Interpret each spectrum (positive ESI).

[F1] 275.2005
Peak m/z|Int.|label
95.0855|941|C7H11+ (C11H16O2 lost)
107.0855|373|C8H11+ (C10H16O2 lost)
109.0649|260|C7H9O+ (C11H18O lost)
121.1013|999|C9H13+ (C9H14O2 lost)
123.0805|556|C8H11O+ (C10H16O lost)
173.1327|266|C13H17+ (C5H10O2 lost)
213.1641|335|C16H21+ (C2H6O2 lost)
229.1948|375|C17H25+ (CH2O2 lost)
231.1743|810|C16H23O+ (C2H4O lost)
275.2044|269|
-> Ion formula C18H27O2+; adduct and structure open. Estimated probability 1.00. Eluted at 197 s.

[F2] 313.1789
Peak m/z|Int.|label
147.0806|110|C10H11O+ (C10H14O2 lost)
173.0962|100|C12H13O+ (C8H12O2 lost)
187.1119|98|C13H15O+ (C7H10O2 lost)
209.1327|111|C16H17+ (C4H8O3 lost)
211.1119|396|C15H15O+ (C5H10O2 lost)
212.1154|71|
249.1638|83|C19H21+ (CH2O2 + H2O lost)
267.1739|999|C19H23O+ (CH2O2 lost)
268.1772|269|
313.1793|108|precursor
-> Ion formula C20H25O3+; adduct and structure open. Estimated probability 1.00. Eluted at 199 s.

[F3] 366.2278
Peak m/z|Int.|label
59.0496|62|C3H7O+
209.1327|95|
211.1119|247|
249.1634|79|C19H21+ (CH11NO5 lost)
267.1739|999|C19H23O+ (CH9NO4 lost)
268.1772|257|
285.1842|267|C19H25O2+ (CH7NO3 lost)
313.1789|210|C20H25O3+ (2 H2O + NH3 lost)
331.1898|424|C20H27O4+ (H2O + NH3 lost)
332.1930|114|
-> Likely formula C20H28O5 ([M+NH4]+, ion C20H32NO5+). Estimated probability 0.95. Eluted at 200 s.

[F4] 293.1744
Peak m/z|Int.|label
95.0855|192|C7H11+ (C10H14O4 lost)
151.1118|188|C10H15O+ (C7H10O3 lost)
159.1167|166|C12H15+ (C5H10O4 lost)
201.1642|191|C15H21+ (C2H4O4 lost)
211.1483|168|C16H19+ (CH6O4 lost)
229.1586|999|C16H21O+ (CH2O2 + H2O lost)
230.1622|206|
247.1689|856|C16H23O2+ (CH2O2 lost)
248.1722|224|
275.1682|164|
-> Likely formula C17H24O4 ([M+H]+, ion C17H25O4+). Estimated probability 0.96. Eluted at 204 s.
Possible structures for C17H24O4 [M+H]+ (probability): Aquilarabietic acid K, CC1(C(=O)O)CCCC2(C)C3CCC(=O)CC3C(=O)CC12: 40%; CC1(C(=O)O)CCCC2(C)C1CCC13OC1C(=O)CCC23: 6%; CC1(C(=O)O)CCCC2(C)C1CCC1=CC(=O)CCC12O: 5%; not listed: 49%

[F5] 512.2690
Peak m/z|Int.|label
81.0701|97|C6H9+
86.0965|126|
105.0698|105|C8H9+
107.0856|97|C8H11+
126.0221|999|C2H8NO3S+
145.1016|99|C11H13+
208.0641|127|C7H14NO4S+
323.2359|111|
351.2322|96|C24H31O2+ (C2H11NO5S lost)
387.2527|99|C24H35O4+ (C2H7NO3S lost)
-> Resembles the [M+H-2H2O]+ spectrum of taurohyocholic acid (CC(CCC(=O)NCCS(=O)(=O)O)C1CCC2C3C(O)C(O)C4CC(O)CCC4(C)C3CCC12C, m/z 480.2778); the precursor differs by +O2. Ion formula C26H42NO7S+. The scaffold is a hypothesis. Eluted at 204 s.

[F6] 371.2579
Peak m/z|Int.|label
95.0855|275|C7H11+
107.0855|268|C8H11+
145.1013|229|C11H13+
159.1167|280|C12H15+
211.1482|298|C16H19+ (C8H16O3 lost)
335.2361|232|C24H31O+ (2 H2O lost)
353.2471|999|C24H33O2+ (H2O lost)
354.2501|315|
355.2626|461|
371.2578|575|precursor
-> Ion formula C24H35O3+; adduct and structure open. Possibly formed in the source. Estimated probability 1.00. Eluted at 207 s.

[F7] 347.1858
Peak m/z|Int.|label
201.0912|999|C13H13O2+ (C7H14O3 lost)
202.0946|175|
211.1118|206|C15H15O+ (C5H12O4 lost)
267.1738|982|C19H23O+ (CH4O4 lost)
283.1685|209|C19H23O2+ (CH2O2 + H2O lost)
285.1842|339|C19H25O2+ (CH2O3 lost)
329.1743|651|C20H25O4+ (H2O lost)
330.1772|166|
331.1897|417|
347.1848|191|precursor
-> Ion formula C20H27O5+; adduct and structure open. Estimated probability 1.00. Eluted at 207 s.

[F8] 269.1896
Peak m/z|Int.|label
95.0855|116|C7H11+ (C12H14O lost)
145.1013|74|C11H13+ (C8H12O lost)
169.1011|69|C13H13+ (C6H12O lost)
175.1118|264|C12H15O+ (C7H10 lost)
181.1015|69|C14H13+ (C5H12O lost)
189.1277|103|C13H17O+ (C6H8 lost)
195.1172|93|C15H15+ (C4H10O lost)
209.1328|97|C16H17+ (C3H8O lost)
251.1794|221|C19H23+ (H2O lost)
269.1896|999|precursor
-> Ion formula C19H25O+; adduct and structure open. Estimated probability 1.00. Eluted at 209 s.

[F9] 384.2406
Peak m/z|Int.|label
81.0707|402|C6H9+
95.0855|584|C7H11+
107.0857|546|C8H11+
133.1017|423|C10H13+
285.1842|804|C19H25O2+ (CH9NO4 lost)
303.1943|999|C19H27O3+ (CH7NO3 lost)
321.2111|450|
331.1952|739|
333.1740|415|
349.2090|492|
-> Ion formula C20H34NO6+; adduct and structure open. Estimated probability 0.99. Eluted at 210 s.

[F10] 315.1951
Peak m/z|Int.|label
95.0855|153|C7H11+
145.1013|419|C11H13+ (C9H14O3 lost)
147.0806|197|C10H11O+ (C10H16O2 lost)
157.1012|134|C12H13+ (C8H14O3 lost)
175.1119|457|C12H15O+ (C8H12O2 lost)
251.1791|408|C19H23+ (CH2O2 + H2O lost)
269.1895|999|C19H25O+ (CH2O2 lost)
270.1928|235|
297.1842|149|C20H25O2+ (H2O lost)
315.1950|461|precursor
-> Ion formula C20H27O3+; adduct and structure open. Estimated probability 1.00. Eluted at 210 s.

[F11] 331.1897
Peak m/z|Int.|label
95.0855|139|C7H11+
209.1327|180|C16H17+ (C4H10O4 lost)
211.1119|462|C15H15O+ (C5H12O3 lost)
267.1738|999|C19H23O+ (CH2O2 + H2O lost)
268.1772|255|
269.1894|465|C19H25O+ (CH2O3 lost)
285.1842|482|C19H25O2+ (CH2O2 lost)
313.1796|140|C20H25O3+ (H2O lost)
314.1758|136|
331.1899|263|precursor
-> Ion formula C20H27O4+; adduct and structure open. Estimated probability 1.00. Eluted at 210 s.

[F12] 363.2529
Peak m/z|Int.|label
95.0855|244|C7H11+
107.0856|220|C8H11+
159.1167|248|C12H15+
189.0912|217|C12H13O2+ (C10H22O2 lost)
237.1637|391|
253.1949|478|C19H25+ (C3H10O4 lost)
283.1687|999|C19H23O2+ (C3H12O2 lost)
327.2312|799|C22H31O2+ (2 H2O lost)
329.1748|322|
347.1853|228|
-> Ion formula C22H35O4+; adduct and structure open. Likely class: Steroids and steroid derivatives. Estimated probability 1.00. Eluted at 211 s.

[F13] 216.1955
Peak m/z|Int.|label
55.0548|247|C4H7+ (C8H19NO2 lost)
69.0702|306|C5H9+ (C7H17NO2 lost)
81.0700|337|C6H9+ (C6H17NO2 lost)
83.0856|564|C6H11+ (C6H15NO2 lost)
95.0855|293|C7H11+ (C5H15NO2 lost)
97.1012|408|C7H13+ (C5H13NO2 lost)
107.0855|295|C8H11+ (C4H15NO2 lost)
121.1027|281|
163.1481|999|C12H19+ (2 H2O + NH3 lost)
181.1587|471|C12H21O+ (H2O + NH3 lost)
-> Ion formula C12H26NO2+; adduct and structure open. Estimated probability 1.00. Eluted at 212 s.

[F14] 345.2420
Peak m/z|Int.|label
147.1169|282|C11H15+ (C11H18O3 lost)
159.1168|424|C12H15+ (C10H18O3 lost)
161.1325|247|C12H17+ (C10H16O3 lost)
253.1947|807|C19H25+ (C3H8O3 lost)
254.1988|254|
281.2255|240|C21H29+ (CH2O2 + H2O lost)
283.1685|274|C19H23O2+ (C3H10O lost)
309.2207|214|C22H29O+ (2 H2O lost)
327.2313|999|C22H31O2+ (H2O lost)
328.2348|313|
-> Ion formula C22H33O3+; adduct and structure open. Estimated probability 1.00. Eluted at 214 s.
Possible structures (probability): Dinorhyocholic acid, CC(C(=O)O)C1CCC2C3C(O)C(O)C4CC(O)CCC4(C)C3CCC12C as [M+H-2H2O]+: 17%; CC1C(=O)OC2CC3C4CCC5CC6OC6CC5(C)C4CCC3(C)C21 as [M+H]+: 9%; CC1C(=O)OC2CC3C4CCC5CC(O)C(O)CC5(C)C4CCC3(C)C21 as [M+H-H2O]+: 7%; CC(C(=O)O)C1CCC2C3CC(=O)C45CC4CCC5(C)C3CCC12C as [M+H]+: 4%; CC1C(=O)OC2CC3C4CCC5CC(=O)CCC5(C)C4CCC3(C)C21 as [M+H]+: 4%; not listed: 59%

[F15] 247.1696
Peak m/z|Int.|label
81.0701|172|C6H9+ (C10H14O2 lost)
95.0856|251|C7H11+ (C9H12O2 lost)
109.1013|301|C8H13+ (C8H10O2 lost)
123.1184|169|
124.0872|248|
147.1169|229|C11H15+ (C5H8O2 lost)
201.1641|361|C15H21+ (CH2O2 lost)
229.1457|288|
229.1637|342|
247.1691|999|precursor
-> Ion formula C16H23O2+; adduct and structure open. Estimated probability 1.00. Eluted at 214 s.

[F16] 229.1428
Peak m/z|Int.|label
81.0700|292|C6H9+ (C6H12O4 lost)
105.0699|179|C8H9+ (C4H12O4 lost)
119.0856|165|C9H11+ (C3H10O4 lost)
121.1013|160|C9H13+ (C3H8O4 lost)
123.1169|222|C9H15+ (C3H6O4 lost)
147.1170|999|C11H15+ (CH6O4 lost)
157.1013|170|C12H13+ (H8O4 lost)
165.1275|498|C11H17O+ (CH2O2 + H2O lost)
175.1120|233|C12H15O+ (3 H2O lost)
229.1429|969|precursor
-> Ion formula C12H21O4+; adduct and structure open. Estimated probability 1.00. Eluted at 215 s.

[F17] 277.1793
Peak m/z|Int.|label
81.0700|494|C6H9+ (C11H16O3 lost)
93.0699|423|C7H9+ (C10H16O3 lost)
95.0855|246|C7H11+ (C10H14O3 lost)
121.1012|374|C9H13+ (C8H12O3 lost)
123.0820|251|
131.0872|287|
157.1033|336|
213.1638|999|C16H21+ (CH2O2 + H2O lost)
231.1741|706|C16H23O+ (CH2O2 lost)
259.1685|440|C17H23O2+ (H2O lost)
-> Level 3: related to the [M+H-H2O]+ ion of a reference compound, C=C1CCC2C(C)(C(=O)O)CCCC2(C)C1CCC(=CCO)CO, with -C3H6 (-42.0470 Da). Ion formula C17H25O3+. The scaffold is a hypothesis. Eluted at 215 s.

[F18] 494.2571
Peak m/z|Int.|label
126.0220|426|C2H8NO3S+
155.0855|80|C12H11+
209.1326|999|C16H17+
210.1359|185|
227.1429|95|C16H19O+
315.2101|79|C24H27+ (C2H13NO6S lost)
333.2206|272|C24H29O+ (C2H11NO5S lost)
334.2239|84|
351.2315|207|C24H31O2+ (C2H9NO4S lost)
476.2466|166|C26H38NO5S+ (H2O lost)
-> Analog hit: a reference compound | CC(CCC(=O)NCCS(=O)(=O)O)C1CCC2C3C=CC4CC(=O)CCC4(C)C3CC(O)C12C | [M+H]+ | delta -2.0157 | -H2. Ion C26H40NO6S+, neutral C26H39NO6S. The formula is firmer than the structure. Eluted at 215 s.

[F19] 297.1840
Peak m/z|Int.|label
111.0441|89|C6H7O2+ (C14H18 lost)
147.1169|65|C11H15+ (C9H10O2 lost)
167.0855|81|C13H11+ (C7H14O2 lost)
173.1325|170|C13H17+ (C7H8O2 lost)
209.1325|999|C16H17+ (C4H8O2 lost)
210.1359|223|
237.1271|82|C17H17O+ (C3H8O lost)
251.1790|837|C19H23+ (CH2O2 lost)
252.1823|201|
297.1840|500|precursor
-> Likely formula C20H24O2 ([M+H]+, ion C20H25O2+). Estimated probability 0.95. Eluted at 217 s.
Possible structures for C20H24O2 [M+H]+ (probability): CC(C)c1ccc2c(c1)CCC1C3=C(CCC21C)C(=O)OC3: 44%; not listed: 56%

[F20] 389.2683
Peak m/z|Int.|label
95.0855|272|C7H11+
107.0855|227|C8H11+
145.1013|229|C11H13+
149.0234|703|C8H5O3+
159.1167|247|C12H15+
211.1484|218|C16H19+ (C8H18O4 lost)
335.2364|318|C24H31O+ (3 H2O lost)
353.2473|999|C24H33O2+ (2 H2O lost)
354.2570|284|C24H34O2+•
371.2579|755|C24H35O3+ (H2O lost)
-> Ion formula C24H37O4+; adduct and structure open. Estimated probability 1.00. Eluted at 219 s.

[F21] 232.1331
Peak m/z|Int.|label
134.0601|35|
161.0836|21|
162.0915|29|
175.0991|21|
176.1070|114|C11H14NO+ (C3H4O lost)
189.1149|66|
204.1385|999|C13H18NO+ (CO lost)
205.1419|180|
232.1331|130|precursor
-> Ion formula C14H18NO2+; adduct and structure open. Estimated probability 1.00. Eluted at 220 s.

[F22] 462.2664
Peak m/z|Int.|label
126.0221|999|C2H8NO3S+
159.1167|214|C12H15+
199.1483|246|C15H19+
208.0639|256|C7H14NO4S+
209.1326|368|C16H17+
227.1432|331|C16H19O+
319.2415|380|C24H31+ (C2H9NO4S lost)
337.2518|693|C24H33O+ (C2H7NO3S lost)
338.2556|192|
462.2674|646|precursor
-> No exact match. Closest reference: Taurodeoxycholic acid, CC(CCC(=O)NCCS(=O)(=O)O)C1CCC2C3CCC4CC(O)CCC4(C)C3CC(O)C12C ([M+H-2H2O]+ 464.2829), shifted by -2.0157 (-H2). That gives C26H40NO4S+. The link is tentative. Eluted at 222 s.

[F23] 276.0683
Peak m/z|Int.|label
95.0854|254|
200.0293|785|C12H8OS+•
202.0352|270|
216.0509|306|
217.0317|999|C12H9O2S+ (C2H5NO lost)
218.0376|306|
231.0472|858|C13H11O2S+ (CH3NO lost)
244.0424|750|C13H10NO2S+ (CH4O lost)
259.0419|311|C14H11O3S+ (NH3 lost)
276.0684|562|precursor
-> Ion formula C14H14NO3S+; adduct and structure open. Estimated probability 0.90. Eluted at 224 s.

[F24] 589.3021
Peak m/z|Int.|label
299.1381|910|C17H19N2O3+
333.1825|144|C18H25N2O4+
343.1647|160|C19H23N2O4+
346.1911|264|C22H24N3O+
348.2070|289|C22H26N3O+
406.2125|223|C24H28N3O3+ (C9H13NO3 lost)
464.2184|697|C26H30N3O5+ (C7H11NO lost)
465.2242|537|C28H33O6+ (C5H8N4 lost)
466.2331|999|C26H32N3O5+ (C7H9NO lost)
589.3018|259|precursor
-> Likely formula C33H40N4O6 ([M+H]+, ion C33H41N4O6+). Likely class: Tetrapyrroles and derivatives. Estimated probability 0.97. Eluted at 226 s.

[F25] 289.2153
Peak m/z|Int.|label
93.0698|427|C7H9+ (C12H20O2 lost)
105.0699|363|C8H9+ (C11H20O2 lost)
123.0442|398|C7H7O2+ (C12H22 lost)
147.1170|601|C11H15+ (C8H14O2 lost)
189.1276|999|C13H17O+ (C6H12O lost)
201.1277|620|C14H17O+ (C5H12O lost)
207.1381|630|C13H19O2+ (C6H10 lost)
245.1531|512|C16H21O2+ (C3H8 lost)
271.2049|538|C19H27O+ (H2O lost)
289.2151|604|precursor
-> Ion formula C19H29O2+; adduct and structure open. Estimated probability 1.00. Eluted at 228 s.

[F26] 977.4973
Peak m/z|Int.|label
213.1638|57|C16H21+
227.1789|32|
241.1948|36|
245.1532|34|
319.2415|33|
337.2520|49|C24H33O+
355.2630|999|C24H35O2+
356.2663|255|
373.2735|790|C24H37O3+
374.2769|200|
-> Ion formula C48H81O16S2+; adduct and structure open. Estimated probability 1.00. Eluted at 228 s.
Possible structures for C24H40O8S [2M+H]+ (probability): Cholic acid 3-sulfate, CC(CCC(=O)O)C1CCC2C3C(O)CC4CC(OS(=O)(=O)O)CCC4(C)C3CC(O)C12C: 13%; not listed: 87%

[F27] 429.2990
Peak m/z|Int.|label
81.0701|154|C6H9+
95.0855|250|C7H11+
145.1013|167|C11H13+
159.1188|209|
253.1949|132|C19H25+ (C8H16O4 lost)
271.2049|114|C19H27O+ (C8H14O3 lost)
393.2787|184|C27H37O2+ (2 H2O lost)
411.2893|488|C27H39O3+ (H2O lost)
412.2935|177|
429.3005|999|precursor
-> Ion formula C27H41O4+; adduct and structure open. Likely class: Steroids and steroid derivatives. Estimated probability 1.00. Eluted at 229 s.

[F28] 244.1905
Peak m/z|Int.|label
81.0700|106|C6H9+ (C7H17NO3 lost)
83.0856|89|C6H11+ (C7H15NO3 lost)
95.0855|96|C7H11+ (C6H15NO3 lost)
97.1012|74|C7H13+ (C6H13NO3 lost)
107.0856|82|C8H11+ (C5H15NO3 lost)
163.1481|164|C12H19+ (CH7NO3 lost)
180.1747|275|C12H22N+ (CH2O2 + H2O lost)
224.1245|67|
226.1801|999|C13H24NO2+ (H2O lost)
227.1834|211|
-> Likely formula C13H25NO3 ([M+H]+, ion C13H26NO3+). Estimated probability 0.97. Eluted at 229 s.
Possible structures for C13H25NO3 [M+H]+ (probability): 13-amino-13-oxotridecanoic acid, NC(=O)CCCCCCCCCCCC(=O)O (in silico): 21%; not listed: 79%

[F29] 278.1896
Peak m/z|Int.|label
84.0808|97|C5H10N+ (C15H14 lost)
91.0542|385|C7H7+ benzyl/tropylium
105.0699|312|C8H9+ (C12H15N lost)
117.0699|297|C9H9+ (C11H15N lost)
155.0855|91|C12H11+ (C8H13N lost)
191.0856|151|C15H11+ (C5H13N lost)
218.1089|71|C17H14+•
233.1322|426|C18H17+ (C2H7N lost)
234.1355|106|
278.1896|999|precursor
-> Putatively Amitriptyline (C20H23N, [M+H]+): CN(C)CCC=C1c2ccccc2CCc2ccccc21. Eluted at 229 s.

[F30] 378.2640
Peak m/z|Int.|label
81.0700|706|C6H9+
83.0856|403|C6H11+
95.0854|643|C7H11+
109.1013|466|C8H13+
121.1013|379|C9H13+
124.0757|370|
126.0916|393|
251.1791|558|C19H23+ (C3H13NO4 lost)
269.1893|999|C19H25O+ (C3H11NO3 lost)
315.2008|699|
-> Ion formula C22H36NO4+; adduct and structure open. Estimated probability 0.99. Eluted at 232 s.

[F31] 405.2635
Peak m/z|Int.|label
209.1326|395|C16H17+ (C8H20O5 lost)
229.1586|295|C16H21O+ (C8H16O4 lost)
323.2363|600|C23H31O+ (CH6O4 lost)
333.2207|296|C24H29O+ (H8O4 lost)
351.2316|884|C24H31O2+ (3 H2O lost)
353.2470|454|
369.2423|999|C24H33O3+ (2 H2O lost)
370.2456|361|
371.2573|360|
387.2531|419|C24H35O4+ (H2O lost)
-> Ion formula C24H37O5+; adduct and structure open. Estimated probability 1.00. Eluted at 233 s.

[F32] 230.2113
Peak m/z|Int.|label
69.0701|581|C5H9+ (C8H19NO2 lost)
81.0700|358|C6H9+ (C7H19NO2 lost)
83.0856|500|C6H11+ (C7H17NO2 lost)
95.0855|497|C7H11+ (C6H17NO2 lost)
97.1011|596|C7H13+ (C6H15NO2 lost)
121.1012|491|C9H13+ (C4H15NO2 lost)
135.1169|328|C10H15+ (C3H13NO2 lost)
177.1638|999|C13H21+ (2 H2O + NH3 lost)
195.1746|565|C13H23O+ (H2O + NH3 lost)
212.2009|300|C13H26NO+ (H2O lost)
-> Ion formula C13H28NO2+; adduct and structure open. Estimated probability 0.99. Eluted at 234 s.

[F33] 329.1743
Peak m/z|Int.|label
95.0855|69|C7H11+
189.0912|91|C12H13O2+ (C8H12O2 lost)
193.1225|62|C12H17O2+ (C8H8O2 lost)
203.1069|114|
227.1066|180|C15H15O2+ (C5H10O2 lost)
237.1636|526|C18H21+ (C2H4O4 lost)
238.1669|126|
283.1686|999|C19H23O2+ (CH2O2 lost)
284.1720|272|
285.1840|97|
-> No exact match. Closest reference: Gibberellin A12, C=C1CC23CC1CCC2C1(C)CCCC(C)(C(=O)O)C1C3C(=O)O ([M+H]+ 333.2060), shifted by -4.0313 (-H4). That gives C20H24O4 ([M+H]+). Treat the relationship as a lead only. Eluted at 234 s.

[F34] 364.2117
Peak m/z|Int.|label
182.0497|270|
194.0498|151|
227.1066|84|
237.1636|330|C18H21+ (C2H9NO5 lost)
238.1670|76|
250.1118|548|
283.1686|999|C19H23O2+ (CH7NO3 lost)
284.1719|272|
329.1743|327|C20H25O4+ (H2O + NH3 lost)
330.1775|98|
-> Likely formula C20H26O5 ([M+NH4]+, ion C20H30NO5+). Estimated probability 0.94. Eluted at 235 s.
Possible structures for C20H26O5 [M+NH4]+ (probability): CC(C(=O)O)c1ccc2c(c1)C(O)CC1C(C)(C(=O)O)CCCC21C (in silico): 8%; CC(CO)c1ccc2c(c1)C(=O)CC1C(C)(C(=O)O)CCC(O)C21C: 5%; not listed: 87%

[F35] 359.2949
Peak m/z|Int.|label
81.0700|346|C6H9+
85.0648|550|C5H9O+
95.0855|521|C7H11+
107.0855|244|C8H11+
109.1012|331|C8H13+
121.1012|208|C9H13+
145.1013|242|C11H13+
213.1638|232|C16H21+ (C8H18O2 lost)
341.2837|999|C24H37O+ (H2O lost)
342.2876|319|
-> Ion formula C24H39O2+; adduct and structure open. Likely class: Steroids and steroid derivatives. Estimated probability 1.00. Eluted at 235 s.

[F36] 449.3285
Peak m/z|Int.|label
81.0700|404|C6H9+
95.0855|363|C7H11+
97.0648|355|C6H9O+
99.0805|302|C6H11O+
107.0856|289|C8H11+
145.1013|314|C11H13+
159.1167|340|C12H15+
271.2052|446|C19H27O+ (C8H18O4 lost)
413.3055|999|C27H41O3+ (2 H2O lost)
414.3079|356|
-> Ion formula C27H45O5+; adduct and structure open. Likely class: Steroids and steroid derivatives. Estimated probability 0.98. Eluted at 235 s.

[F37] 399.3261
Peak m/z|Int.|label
81.0700|254|C6H9+
95.0855|212|C7H11+
107.0855|222|C8H11+
109.1012|439|C8H13+
145.1013|279|C11H13+
159.1168|274|C12H15+
213.1640|215|C16H21+ (C11H22O2 lost)
381.3151|999|C27H41O+ (H2O lost)
382.3185|360|
399.3265|316|precursor
-> Ion formula C27H43O2+; adduct and structure open. Estimated probability 1.00. Eluted at 236 s.

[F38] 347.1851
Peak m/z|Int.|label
173.1175|330|C9H17O3+ (C11H10O2 lost)
237.1635|220|C18H21+ (C2H6O5 lost)
255.1740|518|C18H23O+ (C2H4O4 lost)
257.1899|203|C18H25O+ (C2H2O4 lost)
283.1688|287|C19H23O2+ (CH2O2 + H2O lost)
301.1791|999|C19H25O3+ (CH2O2 lost)
302.1823|239|
329.1743|213|C20H25O4+ (H2O lost)
331.2622|400|
347.1855|241|precursor
-> Likely formula C20H26O5 ([M+H]+, ion C20H27O5+). Estimated probability 0.92. Eluted at 236 s.

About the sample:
Source: Mus musculus
MS platform: Q-Exactive
Preparation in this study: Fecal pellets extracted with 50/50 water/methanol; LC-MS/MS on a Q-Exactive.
Material: feces
Time: collection 2
Extract: 50/50 water/methanol
Medium: high-fat diet
Genotype: LDLR knockout
Cage: 10
Treatment: intermittent hypoxia (IHH)
Dose: 4 weeks
Setting: In chamber
Latitude and longitude as deposited: 32.84 N, 117.26 W
Study: Mouse Fecal Metabolites
